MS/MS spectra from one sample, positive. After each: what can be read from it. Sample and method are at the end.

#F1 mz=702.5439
95.086 , 15 <C7H11+>
172.122 , 16
184.074 , 100
223.208 , 14
282.275 , 34
284.973 , 14
339.285 , 14 <C21H39O3+>
361.071 , 25
377.070 , 15
432.866 , 14
481.496 , 17 <C32H65O2+>
561.519 , 69 <C37H69O3+ loss of C2H8NO4P>
561.913 , 15
562.527 , 29 <C33H73NO3P+ loss of C6H4O4>
563.535 , 27
564.539 , 14
660.993 , 15
702.541 , 69 <C39H77NO7P+ (precursor)>
Result: Level 4: C39H77NO7P+. Elutes at 11.6 min.

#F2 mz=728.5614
146.981 , 11
150.129 , 7
184.074 , 23
306.276 , 9 <C20H36NO+>
378.332 , 10
542.487 , 8 <C36H64NO2+ loss of C5H15O5P>
587.539 , 100 <C39H71O3+ loss of C2H8NO4P>
588.543 , 33
589.550 , 18
590.560 , 11
591.570 , 38 <C39H75O3+ loss of C2H4NO4P>
666.477 , 6 <C38H69NO6P+ loss of C3H10O>
667.508 , 7 <C39H72O6P+ loss of C2H7NO>
713.607 , 6
724.534 , 6
725.555 , 35
726.554 , 29
728.555 , 65 <C41H79NO7P+ (precursor)>
Result: Composition C41H79NO7P+; not identified further. Class: Glycerophospholipids. Estimated probability 0.93. Elutes at 12.8 min.

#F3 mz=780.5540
125.000 , 45
146.980 , 43
150.131 , 18
184.074 , 95
465.238 , 22 <C23H39NaO6P+>
537.248 , 19
542.476 , 16
554.461 , 16 <C31H66NNaO3P+>
575.494 , 16
638.576 , 16
722.480 , 25
723.525 , 20
725.547 , 31
776.580 , 24
777.554 , 22
778.551 , 33
778.595 , 22
780.549 , 100 <C42H80NNaO8P+ (precursor)>
Result: Composition C42H80NNaO8P+; not identified further. Class: Glycerophospholipids. This ion alone may not settle the call. Estimated probability 0.97. Elutes at 12.9 min.

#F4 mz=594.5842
150.128 , 9 <C10H16N+>
173.077 , 3
226.955 , 3
282.272 , 4
310.310 , 100 <C20H40NO+>
311.312 , 21
328.321 , 35 <C20H42NO2+>
329.329 , 7
338.341 , 4 <C22H44NO+>
360.164 , 2
513.331 , 2
553.402 , 3
591.402 , 3
591.552 , 6
592.455 , 5
592.486 , 5
592.581 , 5
594.592 , 13
Result: Likely formula C38H75NO3 ([M+H]+, ion C38H76NO3+). Estimated probability 0.93. Elutes at 13.9 min.
Structure candidates for C38H75NO3 [M+H]+, most likely first: 2-(octadecanoylamino)ethyl octadecanoate, CCCCCCCCCCCCCCCCCC(=O)NCCOC(=O)CCCCCCCCCCCCCCCCC (0.18); N-(2-hydroxyethyl)-N-octadecanoyloctadecanamide, CCCCCCCCCCCCCCCCCC(=O)N(CCO)C(=O)CCCCCCCCCCCCCCCCC (0.03); something else (0.79)

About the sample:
Source given for the study: mixed oral bacterial isolates
Instrument: maXis
Material: biofilm extract
Data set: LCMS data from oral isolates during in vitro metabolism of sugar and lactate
